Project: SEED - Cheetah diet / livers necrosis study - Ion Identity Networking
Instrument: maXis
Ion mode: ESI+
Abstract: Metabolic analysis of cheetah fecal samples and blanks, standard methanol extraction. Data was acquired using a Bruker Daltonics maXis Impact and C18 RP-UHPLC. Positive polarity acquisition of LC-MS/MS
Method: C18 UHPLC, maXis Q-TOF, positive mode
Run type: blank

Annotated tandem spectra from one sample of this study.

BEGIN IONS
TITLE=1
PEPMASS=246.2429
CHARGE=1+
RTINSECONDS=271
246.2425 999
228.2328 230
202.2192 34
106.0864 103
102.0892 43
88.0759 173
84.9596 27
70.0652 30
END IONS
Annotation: Ion formula C14H32NO2+; adduct and structure open.
Fragment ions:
246.2425 precursor
228.2328 C14H30NO+ loss of H2O

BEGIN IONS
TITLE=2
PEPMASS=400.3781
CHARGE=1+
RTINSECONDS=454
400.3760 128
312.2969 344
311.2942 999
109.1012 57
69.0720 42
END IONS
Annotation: Ion formula C24H50NO3+; adduct and structure open.
Fragment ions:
400.3760 precursor
311.2942 C20H39O2+ loss of C4H11NO
109.1012 C8H13+

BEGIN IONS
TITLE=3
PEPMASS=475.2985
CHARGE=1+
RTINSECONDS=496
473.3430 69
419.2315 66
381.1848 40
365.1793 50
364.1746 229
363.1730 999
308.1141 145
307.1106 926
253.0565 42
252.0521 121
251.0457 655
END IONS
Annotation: Ion C28H44O4P+, likely [M+H]+ of C28H43O4P; structure open. Class: Organic phosphoric acids and derivatives.
Fragment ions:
363.1730 C20H28O4P+
307.1106 C16H20O4P+
251.0457 C12H12O4P+
Possible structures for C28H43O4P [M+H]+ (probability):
bis(2,4-ditert-butylphenyl) hydrogen phosphate, CC(C)(C)c1ccc(OP(=O)(O)Oc2ccc(C(C)(C)C)cc2C(C)(C)C)c(C(C)(C)C)c1: 0.30
bis(2,6-ditert-butylphenyl) hydrogen phosphate, CC(C)(C)c1cccc(C(C)(C)C)c1OP(=O)(O)Oc1c(C(C)(C)C)cccc1C(C)(C)C: 0.07
CC(C)(C)CC(C)(C)c1ccc(OP(=O)(O)Oc2ccc(C(C)(C)CC(C)(C)C)cc2)cc1: 0.04
bis(3,5-ditert-butylphenyl) hydrogen phosphate, CC(C)(C)c1cc(OP(=O)(O)Oc2cc(C(C)(C)C)cc(C(C)(C)C)c2)cc(C(C)(C)C)c1: 0.03
something else: 0.56

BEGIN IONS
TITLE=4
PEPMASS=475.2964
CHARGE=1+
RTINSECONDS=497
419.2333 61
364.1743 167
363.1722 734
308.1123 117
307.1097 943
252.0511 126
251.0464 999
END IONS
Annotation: Ion C28H44O4P+, likely [M+H]+ of C28H43O4P; structure open. Class: Organic phosphoric acids and derivatives.
Fragment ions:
419.2333 C24H36O4P+ loss of C4H8
363.1722 C20H28O4P+
307.1097 C16H20O4P+
251.0464 C12H12O4P+
Possible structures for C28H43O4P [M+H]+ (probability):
bis(2,4-ditert-butylphenyl) hydrogen phosphate, CC(C)(C)c1ccc(OP(=O)(O)Oc2ccc(C(C)(C)C)cc2C(C)(C)C)c(C(C)(C)C)c1: 0.30
bis(2,6-ditert-butylphenyl) hydrogen phosphate, CC(C)(C)c1cccc(C(C)(C)C)c1OP(=O)(O)Oc1c(C(C)(C)C)cccc1C(C)(C)C: 0.07
CC(C)(C)CC(C)(C)c1ccc(OP(=O)(O)Oc2ccc(C(C)(C)CC(C)(C)C)cc2)cc1: 0.04
bis(3,5-ditert-butylphenyl) hydrogen phosphate, CC(C)(C)c1cc(OP(=O)(O)Oc2cc(C(C)(C)C)cc(C(C)(C)C)c2)cc(C(C)(C)C)c1: 0.03
something else: 0.56

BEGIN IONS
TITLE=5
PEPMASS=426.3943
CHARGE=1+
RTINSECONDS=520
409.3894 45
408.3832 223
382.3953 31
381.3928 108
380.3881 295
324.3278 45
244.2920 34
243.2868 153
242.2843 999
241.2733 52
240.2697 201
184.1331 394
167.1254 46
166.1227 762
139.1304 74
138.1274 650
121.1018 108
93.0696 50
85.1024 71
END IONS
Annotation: Ion C26H52NO3+, likely [M+H]+ of C26H51NO3; structure open. Class: Fatty Acyls.
Fragment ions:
408.3832 C26H50NO2+ loss of H2O
380.3881 C25H50NO+ loss of CH2O2
324.3278 C21H42NO+
242.2843 C16H36N+
240.2697 C16H34N+
184.1331 C10H18NO2+
166.1227 C10H16NO+
138.1274 C9H16N+
121.1018 C9H13+
93.0696 C7H9+
Possible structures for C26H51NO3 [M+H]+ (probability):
CCCCCCCCCCCCCCCCNC(=O)CCCCCCCCC(=O)O (in silico): 0.18
something else: 0.82
